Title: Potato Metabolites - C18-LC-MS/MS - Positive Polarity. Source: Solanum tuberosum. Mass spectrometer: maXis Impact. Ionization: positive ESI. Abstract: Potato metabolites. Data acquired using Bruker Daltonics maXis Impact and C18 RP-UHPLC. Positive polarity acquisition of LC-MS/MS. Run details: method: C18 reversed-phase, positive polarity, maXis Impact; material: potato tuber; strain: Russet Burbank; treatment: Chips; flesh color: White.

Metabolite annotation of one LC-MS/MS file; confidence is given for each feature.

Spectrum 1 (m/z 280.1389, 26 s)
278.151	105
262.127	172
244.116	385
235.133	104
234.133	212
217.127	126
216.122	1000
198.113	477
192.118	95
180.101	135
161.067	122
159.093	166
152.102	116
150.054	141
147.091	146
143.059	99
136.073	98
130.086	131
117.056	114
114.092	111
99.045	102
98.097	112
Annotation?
Likely formula C11H21NO7 ([M+H]+, ion C11H22NO7+). Confidence 0.99.
Assigned peaks: m/z 262.127 C11H20NO6+ loss of H2O; m/z 244.116 C11H18NO5+ loss of 2 H2O; m/z 234.133 C10H20NO5+ loss of CH2O2; m/z 216.122 C10H18NO4+ loss of CH2O2 + H2O; m/z 198.113 C10H16NO3+ loss of CH6O4; m/z 180.101 C10H14NO2+; m/z 150.054 C8H8NO2+; m/z 130.086 C6H12NO2+; m/z 114.092 C6H12NO+; m/z 99.045 C5H7O2+; m/z 98.097 C6H12N+
Chance of each structure for C11H21NO7 [M+H]+: CC(C)C(NCC(=O)C(O)C(O)C(O)CO)C(=O)O (8%); N-(1-deoxy-fructopyranos-1-yl)-valine betaine, CC(C)C(NCC1(O)OCC(O)C(O)C1O)C(=O)O (7%); CC(C)C(NC(C=O)C(O)C(O)C(O)CO)C(=O)O (7%); N-(1-Deoxy-1-fructosyl)valine, CC(C)C(NCC1(O)OC(CO)C(O)C1O)C(=O)O (5%); something else (73%)

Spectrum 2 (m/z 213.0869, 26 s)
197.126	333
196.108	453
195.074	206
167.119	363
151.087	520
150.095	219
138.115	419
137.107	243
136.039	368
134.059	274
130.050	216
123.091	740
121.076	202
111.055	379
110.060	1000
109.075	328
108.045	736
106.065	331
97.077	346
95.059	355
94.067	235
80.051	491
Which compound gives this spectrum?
Tentative composition C9H13N2O4+. Confidence 0.75.
Assigned peaks: m/z 151.087 C8H11N2O+ loss of CH2O3; m/z 136.039 C7H6NO2+ loss of C2H7NO2; m/z 134.059 C8H8NO+ loss of CH5NO3; m/z 130.050 C5H8NO3+ loss of C4H5NO; m/z 123.091 C7H11N2+ loss of C2H2O4; m/z 121.076 C7H9N2+ loss of C2H4O4; m/z 111.055 C5H7N2O+; m/z 110.060 C6H8NO+; m/z 108.045 C6H6NO+; m/z 106.065 C7H8N+; m/z 97.077 C5H9N2+; m/z 95.059 C5H7N2+

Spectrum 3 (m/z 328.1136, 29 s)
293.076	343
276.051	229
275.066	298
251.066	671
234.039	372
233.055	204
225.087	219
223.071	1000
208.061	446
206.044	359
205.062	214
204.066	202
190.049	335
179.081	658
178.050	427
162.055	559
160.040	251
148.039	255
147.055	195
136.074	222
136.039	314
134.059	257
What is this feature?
Likely formula C13H17N3O7 ([M+H]+, ion C13H18N3O7+). Confidence 0.90.
Assigned peaks: m/z 293.076 C13H13N2O6+ loss of H2O + NH3; m/z 275.066 C13H11N2O5+ loss of 2 H2O + NH3; m/z 251.066 C11H11N2O5+ loss of C2H7NO2; m/z 234.039 C11H8NO5+ loss of C2H10N2O2; m/z 233.055 C11H9N2O4+ loss of C2H9NO3; m/z 225.087 C10H13N2O4+; m/z 223.071 C10H11N2O4+; m/z 208.061 C10H10NO4+; m/z 206.044 C10H8NO4+; m/z 205.062 C10H9N2O3+; m/z 204.066 C11H10NO3+; m/z 190.049 C10H8NO3+; m/z 179.081 C9H11N2O2+; m/z 178.050 C9H8NO3+; m/z 162.055 C9H8NO2+; m/z 160.040 C9H6NO2+; m/z 148.039 C8H6NO2+; m/z 147.055 C8H7N2O+; m/z 136.039 C7H6NO2+; m/z 134.059 C8H8NO+

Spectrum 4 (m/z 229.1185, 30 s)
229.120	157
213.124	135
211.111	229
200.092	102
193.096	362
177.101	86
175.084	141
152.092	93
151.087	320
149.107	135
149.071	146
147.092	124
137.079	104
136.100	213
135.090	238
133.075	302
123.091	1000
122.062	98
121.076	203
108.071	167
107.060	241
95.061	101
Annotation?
Likely formula C10H16N2O4 ([M+H]+, ion C10H17N2O4+). Confidence 0.91.
Assigned peaks: m/z 229.120 C10H17N2O4+ (precursor); m/z 200.092 C9H14NO4+ loss of CH3N; m/z 193.096 C10H13N2O2+ loss of 2 H2O; m/z 151.087 C8H11N2O+ loss of C2H6O3; m/z 149.107 C9H13N2+ loss of CH4O4; m/z 149.071 C8H9N2O+ loss of C2H8O3; m/z 136.100 C8H12N2+•; m/z 133.075 C8H9N2+ loss of C2H8O4; m/z 123.091 C7H11N2+; m/z 121.076 C7H9N2+; m/z 107.060 C6H7N2+; m/z 95.061 C5H7N2+

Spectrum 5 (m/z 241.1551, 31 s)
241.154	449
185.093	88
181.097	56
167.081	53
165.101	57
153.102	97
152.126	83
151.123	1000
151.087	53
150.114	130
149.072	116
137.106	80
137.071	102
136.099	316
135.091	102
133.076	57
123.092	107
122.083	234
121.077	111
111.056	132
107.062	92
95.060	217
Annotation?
Likely formula C12H20N2O3 ([M+H]+, ion C12H21N2O3+). Confidence 0.91.
Assigned peaks: m/z 241.154 C12H21N2O3+ (precursor); m/z 185.093 C8H13N2O3+ loss of C4H8; m/z 181.097 C9H13N2O2+ loss of C3H8O; m/z 167.081 C8H11N2O2+ loss of C4H10O; m/z 165.101 C9H13N2O+ loss of C3H8O2; m/z 153.102 C8H13N2O+ loss of C4H8O2; m/z 151.123 C9H15N2+ loss of C3H6O3; m/z 151.087 C8H11N2O+ loss of C4H10O2; m/z 150.114 C9H14N2+•; m/z 137.071 C7H9N2O+; m/z 136.099 C8H12N2+•; m/z 123.092 C7H11N2+; m/z 122.083 C7H10N2+•; m/z 121.077 C7H9N2+; m/z 111.056 C5H7N2O+; m/z 95.060 C5H7N2+

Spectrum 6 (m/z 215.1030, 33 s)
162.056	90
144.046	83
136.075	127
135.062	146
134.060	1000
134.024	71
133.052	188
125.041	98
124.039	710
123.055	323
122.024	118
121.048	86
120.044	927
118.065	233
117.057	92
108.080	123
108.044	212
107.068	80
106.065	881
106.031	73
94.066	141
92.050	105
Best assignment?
Likely formula C9H14N2O4 ([M+H]+, ion C9H15N2O4+). Confidence 1.00.
Assigned peaks: m/z 162.056 C9H8NO2+ loss of 2 H2O + NH3; m/z 136.075 C8H10NO+ loss of CH5NO3; m/z 134.060 C8H8NO+ loss of CH7NO3; m/z 134.024 C7H4NO2+ loss of C2H11NO2; m/z 133.052 C8H7NO+•; m/z 124.039 C6H6NO2+ loss of C3H9NO2; m/z 123.055 C6H7N2O+ loss of C3H8O3; m/z 122.024 C6H4NO2+ loss of C3H11NO2; m/z 120.044 C7H6NO+ loss of C2H9NO3; m/z 118.065 C8H8N+ loss of CH7NO4; m/z 108.080 C7H10N+; m/z 108.044 C6H6NO+; m/z 106.065 C7H8N+; m/z 92.050 C6H6N+

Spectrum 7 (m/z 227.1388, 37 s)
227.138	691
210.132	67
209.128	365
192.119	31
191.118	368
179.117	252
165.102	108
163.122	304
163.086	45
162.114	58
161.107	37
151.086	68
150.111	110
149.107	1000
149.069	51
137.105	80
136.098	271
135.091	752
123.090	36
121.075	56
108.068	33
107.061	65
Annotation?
Composition C11H19N2O3+; not identified further. Confidence 1.00.
Assigned peaks: m/z 227.138 C11H19N2O3+ (precursor); m/z 209.128 C11H17N2O2+ loss of H2O; m/z 191.118 C11H15N2O+ loss of 2 H2O; m/z 179.117 C10H15N2O+ loss of CH4O2; m/z 165.102 C9H13N2O+ loss of C2H6O2; m/z 163.122 C10H15N2+ loss of CH2O2 + H2O; m/z 163.086 C9H11N2O+ loss of C2H8O2; m/z 151.086 C8H11N2O+ loss of C3H8O2; m/z 149.107 C9H13N2+ loss of C2H6O3; m/z 136.098 C8H12N2+•; m/z 121.075 C7H9N2+; m/z 107.061 C6H7N2+

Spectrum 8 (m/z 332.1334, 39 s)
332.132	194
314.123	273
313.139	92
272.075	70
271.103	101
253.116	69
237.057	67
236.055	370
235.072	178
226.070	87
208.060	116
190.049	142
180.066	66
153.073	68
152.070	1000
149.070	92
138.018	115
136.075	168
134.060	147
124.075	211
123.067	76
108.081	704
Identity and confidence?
Likely formula C14H21NO8 ([M+H]+, ion C14H22NO8+). Confidence 0.99.
Assigned peaks: m/z 332.132 C14H22NO8+ (precursor); m/z 314.123 C14H20NO7+ loss of H2O; m/z 272.075 C11H14NO7+ loss of C3H8O; m/z 271.103 C12H17NO6+•; m/z 236.055 C11H10NO5+ loss of C3H12O3; m/z 226.070 C10H12NO5+; m/z 180.066 C9H10NO3+; m/z 152.070 C8H10NO2+; m/z 138.018 C6H4NO3+; m/z 136.075 C8H10NO+; m/z 134.060 C8H8NO+; m/z 124.075 C7H10NO+; m/z 108.081 C7H10N+
Chance of each structure for C14H21NO8 [M+H]+: Cc1ncc(COCC2OC(O)C(O)C(O)C2O)c(CO)c1O (7%); Pyridoxine + O-Hex, Cc1ncc(COC2OC(CO)C(O)C(O)C2O)c(CO)c1O (4%); something else (89%)

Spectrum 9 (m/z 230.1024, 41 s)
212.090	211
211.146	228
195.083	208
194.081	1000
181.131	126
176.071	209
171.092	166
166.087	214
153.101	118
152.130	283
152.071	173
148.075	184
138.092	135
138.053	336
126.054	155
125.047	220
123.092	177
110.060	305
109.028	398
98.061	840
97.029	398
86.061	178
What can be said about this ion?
Tentative composition C10H16NO5+. Confidence 0.88.
Assigned peaks: m/z 212.090 C10H14NO4+ loss of H2O; m/z 194.081 C10H12NO3+ loss of 2 H2O; m/z 176.071 C10H10NO2+ loss of 3 H2O; m/z 166.087 C9H12NO2+ loss of CH2O2 + H2O; m/z 152.071 C8H10NO2+ loss of C2H6O3; m/z 148.075 C9H10NO+ loss of CH6O4; m/z 138.092 C8H12NO+ loss of C2H4O4; m/z 126.054 C6H8NO2+; m/z 125.047 C6H7NO2+•; m/z 110.060 C6H8NO+; m/z 109.028 C6H5O2+; m/z 98.061 C5H8NO+; m/z 97.029 C5H5O2+; m/z 86.061 C4H8NO+
Chance of each structure for C10H17NO6 [M+H-H2O]+: 1-[(2,3,4,5-tetrahydroxyoxan-2-yl)methyl]pyrrolidin-2-one, O=C1CCCN1CC1(O)OCC(O)C(O)C1O (10%); something else (90%)

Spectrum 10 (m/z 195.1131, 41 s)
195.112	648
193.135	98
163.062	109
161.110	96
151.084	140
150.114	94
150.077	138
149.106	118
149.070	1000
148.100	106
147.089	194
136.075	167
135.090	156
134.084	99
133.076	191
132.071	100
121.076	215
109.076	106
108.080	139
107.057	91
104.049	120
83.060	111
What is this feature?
Composition C10H15N2O2+; not identified further. Confidence 1.00.
Assigned peaks: m/z 195.112 C10H15N2O2+ (precursor); m/z 163.062 C9H9NO2+•; m/z 149.070 C8H9N2O+ loss of C2H6O; m/z 148.100 C9H12N2+•; m/z 136.075 C8H10NO+ loss of C2H5NO; m/z 133.076 C8H9N2+ loss of C2H6O2; m/z 121.076 C7H9N2+ loss of C3H6O2; m/z 109.076 C6H9N2+ loss of C4H6O2; m/z 108.080 C7H10N+ loss of C3H5NO2; m/z 104.049 C7H6N+ loss of C3H9NO2; m/z 83.060 C4H7N2+

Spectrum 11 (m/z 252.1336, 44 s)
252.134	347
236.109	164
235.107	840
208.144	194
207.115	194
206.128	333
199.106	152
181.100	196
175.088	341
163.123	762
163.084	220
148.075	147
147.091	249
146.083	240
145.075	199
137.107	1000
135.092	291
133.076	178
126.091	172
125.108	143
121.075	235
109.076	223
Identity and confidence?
Likely formula C12H17N3O3 ([M+H]+, ion C12H18N3O3+). Confidence 0.81.
Assigned peaks: m/z 252.134 C12H18N3O3+ (precursor); m/z 235.107 C12H15N2O3+ loss of NH3; m/z 208.144 C11H18N3O+ loss of CO2; m/z 206.128 C11H16N3O+ loss of CH2O2; m/z 199.106 C9H15N2O3+ loss of C3H3N; m/z 175.088 C10H11N2O+ loss of C2H7NO2; m/z 163.123 C10H15N2+ loss of C2H3NO3; m/z 148.075 C9H10NO+; m/z 146.083 C9H10N2+•; m/z 145.075 C9H9N2+; m/z 137.107 C8H13N2+; m/z 133.076 C8H9N2+; m/z 126.091 C7H12NO+; m/z 125.108 C7H13N2+; m/z 109.076 C6H9N2+

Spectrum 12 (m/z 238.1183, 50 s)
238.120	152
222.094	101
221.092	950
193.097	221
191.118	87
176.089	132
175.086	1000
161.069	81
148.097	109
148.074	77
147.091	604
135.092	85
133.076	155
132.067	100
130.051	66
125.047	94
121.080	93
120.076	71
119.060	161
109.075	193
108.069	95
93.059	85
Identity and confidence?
Tentative composition C11H16N3O3+. Another ion of the same compound would help confirm this. Confidence 0.73.
Assigned peaks: m/z 238.120 C11H16N3O3+ (precursor); m/z 221.092 C11H13N2O3+ loss of NH3; m/z 193.097 C10H13N2O2+ loss of CH3NO; m/z 175.086 C10H11N2O+ loss of CH5NO2; m/z 133.076 C8H9N2+; m/z 130.051 C5H8NO3+; m/z 120.076 C3H10N3O2+; m/z 119.060 C7H7N2+; m/z 109.075 C6H9N2+

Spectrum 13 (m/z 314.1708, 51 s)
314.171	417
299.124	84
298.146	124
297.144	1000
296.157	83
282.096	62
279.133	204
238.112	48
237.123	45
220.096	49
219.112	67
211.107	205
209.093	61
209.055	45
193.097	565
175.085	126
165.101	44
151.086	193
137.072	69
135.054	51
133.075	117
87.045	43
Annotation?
Likely formula C14H20N2O5 ([M+NH4]+, ion C14H24N3O5+). Confidence 0.83.
Assigned peaks: m/z 314.171 C14H24N3O5+ (precursor); m/z 297.144 C14H21N2O5+ loss of NH3; m/z 279.133 C14H19N2O4+ loss of H2O + NH3; m/z 237.123 C12H17N2O3+ loss of C2H7NO2; m/z 220.096 C12H14NO3+ loss of C2H10N2O2; m/z 219.112 C12H15N2O2+ loss of C2H9NO3; m/z 211.107 C10H15N2O3+; m/z 209.093 C10H13N2O3+; m/z 193.097 C10H13N2O2+; m/z 165.101 C9H13N2O+; m/z 151.086 C8H11N2O+; m/z 137.072 C7H9N2O+; m/z 135.054 C7H7N2O+; m/z 133.075 C8H9N2+

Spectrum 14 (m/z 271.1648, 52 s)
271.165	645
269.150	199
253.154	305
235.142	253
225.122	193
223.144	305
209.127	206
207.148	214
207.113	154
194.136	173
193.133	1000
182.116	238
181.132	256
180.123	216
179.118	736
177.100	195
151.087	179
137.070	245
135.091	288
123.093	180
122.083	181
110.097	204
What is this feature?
Tentative composition C13H23N2O4+. Confidence 0.57.
Assigned peaks: m/z 271.165 C13H23N2O4+ (precursor); m/z 253.154 C13H21N2O3+ loss of H2O; m/z 225.122 C11H17N2O3+ loss of C2H6O; m/z 223.144 C12H19N2O2+ loss of CH4O2; m/z 209.127 C11H17N2O2+ loss of C2H6O2; m/z 207.148 C12H19N2O+ loss of CH2O2 + H2O; m/z 207.113 C11H15N2O2+ loss of C2H8O2; m/z 193.133 C11H17N2O+ loss of C2H6O3; m/z 181.132 C10H17N2O+ loss of C3H6O3; m/z 179.118 C10H15N2O+ loss of C3H8O3; m/z 151.087 C8H11N2O+; m/z 137.070 C7H9N2O+; m/z 122.083 C7H10N2+•; m/z 110.097 C7H12N+

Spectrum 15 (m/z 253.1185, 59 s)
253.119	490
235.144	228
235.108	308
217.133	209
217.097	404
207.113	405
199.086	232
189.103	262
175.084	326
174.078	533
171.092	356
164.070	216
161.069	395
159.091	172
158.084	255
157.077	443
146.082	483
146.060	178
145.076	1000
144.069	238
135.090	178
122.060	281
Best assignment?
Tentative composition C12H17N2O4+. Another ion of the same compound would help confirm this. Confidence 0.87.
Assigned peaks: m/z 253.119 C12H17N2O4+ (precursor); m/z 235.108 C12H15N2O3+ loss of H2O; m/z 217.097 C12H13N2O2+ loss of 2 H2O; m/z 207.113 C11H15N2O2+ loss of CH2O2; m/z 199.086 C12H11N2O+ loss of 3 H2O; m/z 189.103 C11H13N2O+ loss of CH2O2 + H2O; m/z 174.078 C10H10N2O+•; m/z 171.092 C11H11N2+ loss of CH6O4; m/z 164.070 C9H10NO2+ loss of C3H7NO2; m/z 159.091 C10H11N2+ loss of C2H6O4; m/z 158.084 C10H10N2+•; m/z 157.077 C10H9N2+ loss of C2H8O4; m/z 146.082 C6H12NO3+; m/z 146.060 C9H8NO+; m/z 145.076 C9H9N2+; m/z 144.069 C9H8N2+•; m/z 122.060 C7H8NO+

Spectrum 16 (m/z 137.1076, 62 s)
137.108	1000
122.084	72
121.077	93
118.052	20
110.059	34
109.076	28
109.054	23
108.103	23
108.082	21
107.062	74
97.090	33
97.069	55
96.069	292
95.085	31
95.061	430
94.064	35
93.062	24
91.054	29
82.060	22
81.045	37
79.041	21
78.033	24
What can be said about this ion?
Composition C8H13N2+; not identified further. Confidence 1.00.
Assigned peaks: m/z 137.108 C8H13N2+ (precursor); m/z 122.084 C7H10N2+•; m/z 121.077 C7H9N2+ loss of CH4; m/z 109.076 C6H9N2+ loss of C2H4; m/z 95.085 C7H11+ loss of CH2N2; m/z 95.061 C5H7N2+ loss of C3H6; m/z 94.064 C6H8N+ loss of C2H5N; m/z 91.054 C7H7+ loss of CH6N2; m/z 81.045 C4H5N2+ loss of C4H8; m/z 78.033 C5H4N+ loss of C3H9N

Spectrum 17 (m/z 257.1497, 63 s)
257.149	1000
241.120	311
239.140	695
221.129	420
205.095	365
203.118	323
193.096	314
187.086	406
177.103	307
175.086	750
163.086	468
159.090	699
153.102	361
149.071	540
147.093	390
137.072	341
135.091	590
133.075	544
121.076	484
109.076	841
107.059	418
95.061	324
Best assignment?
Tentative composition C12H21N2O4+. Confidence 0.72.
Assigned peaks: m/z 257.149 C12H21N2O4+ (precursor); m/z 241.120 C11H17N2O4+ loss of CH4; m/z 239.140 C12H19N2O3+ loss of H2O; m/z 221.129 C12H17N2O2+ loss of 2 H2O; m/z 205.095 C11H13N2O2+ loss of CH8O2; m/z 203.118 C12H15N2O+ loss of 3 H2O; m/z 193.096 C10H13N2O2+ loss of C2H8O2; m/z 187.086 C11H11N2O+ loss of CH10O3; m/z 177.103 C10H13N2O+ loss of C2H8O3; m/z 175.086 C10H11N2O+ loss of C2H10O3; m/z 163.086 C9H11N2O+ loss of C3H10O3; m/z 153.102 C8H13N2O+; m/z 137.072 C7H9N2O+; m/z 133.075 C8H9N2+; m/z 121.076 C7H9N2+; m/z 109.076 C6H9N2+; m/z 107.059 C6H7N2+; m/z 95.061 C5H7N2+

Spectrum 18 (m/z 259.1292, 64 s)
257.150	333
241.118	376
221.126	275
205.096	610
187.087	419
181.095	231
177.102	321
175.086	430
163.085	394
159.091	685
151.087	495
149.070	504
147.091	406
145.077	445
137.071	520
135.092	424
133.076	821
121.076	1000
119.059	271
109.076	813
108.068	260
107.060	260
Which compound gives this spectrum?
Likely formula C11H18N2O5 ([M+H]+, ion C11H19N2O5+). Confidence 0.98.
Assigned peaks: m/z 241.118 C11H17N2O4+ loss of H2O; m/z 205.096 C11H13N2O2+ loss of 3 H2O; m/z 187.087 C11H11N2O+ loss of H8O4; m/z 177.102 C10H13N2O+ loss of CH6O4; m/z 175.086 C10H11N2O+ loss of CH8O4; m/z 163.085 C9H11N2O+ loss of C2H8O4; m/z 159.091 C10H11N2+; m/z 151.087 C8H11N2O+; m/z 149.070 C8H9N2O+; m/z 145.077 C9H9N2+; m/z 137.071 C7H9N2O+; m/z 133.076 C8H9N2+; m/z 121.076 C7H9N2+; m/z 119.059 C7H7N2+; m/z 109.076 C6H9N2+; m/z 108.068 C6H8N2+•; m/z 107.060 C6H7N2+

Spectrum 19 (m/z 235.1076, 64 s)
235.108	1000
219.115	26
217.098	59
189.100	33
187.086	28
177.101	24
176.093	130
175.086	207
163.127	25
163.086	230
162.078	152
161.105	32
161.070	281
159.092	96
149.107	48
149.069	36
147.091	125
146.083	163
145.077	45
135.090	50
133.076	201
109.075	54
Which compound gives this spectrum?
Likely formula C12H14N2O3 ([M+H]+, ion C12H15N2O3+). Confidence 0.84.
Assigned peaks: m/z 235.108 C12H15N2O3+ (precursor); m/z 217.098 C12H13N2O2+ loss of H2O; m/z 187.086 C11H11N2O+ loss of CH4O2; m/z 177.101 C10H13N2O+ loss of C2H2O2; m/z 176.093 C10H12N2O+•; m/z 175.086 C10H11N2O+ loss of C2H4O2; m/z 163.086 C9H11N2O+ loss of C3H4O2; m/z 162.078 C9H10N2O+•; m/z 161.070 C9H9N2O+ loss of C3H6O2; m/z 159.092 C10H11N2+ loss of C2H4O3; m/z 149.107 C9H13N2+ loss of C3H2O3; m/z 146.083 C9H10N2+•; m/z 145.077 C9H9N2+ loss of C3H6O3; m/z 133.076 C8H9N2+; m/z 109.075 C6H9N2+

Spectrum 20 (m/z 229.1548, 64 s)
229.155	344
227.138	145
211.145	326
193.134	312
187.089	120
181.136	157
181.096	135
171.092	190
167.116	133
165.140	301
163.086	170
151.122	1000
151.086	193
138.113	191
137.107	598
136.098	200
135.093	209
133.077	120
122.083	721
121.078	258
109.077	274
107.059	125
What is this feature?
Likely formula C11H20N2O3 ([M+H]+, ion C11H21N2O3+). Confidence 0.94.
Assigned peaks: m/z 229.155 C11H21N2O3+ (precursor); m/z 211.145 C11H19N2O2+ loss of H2O; m/z 193.134 C11H17N2O+ loss of 2 H2O; m/z 163.086 C9H11N2O+ loss of C2H10O2; m/z 151.122 C9H15N2+ loss of C2H6O3; m/z 151.086 C8H11N2O+ loss of C3H10O2; m/z 137.107 C8H13N2+ loss of C3H8O3; m/z 122.083 C7H10N2+•; m/z 109.077 C6H9N2+
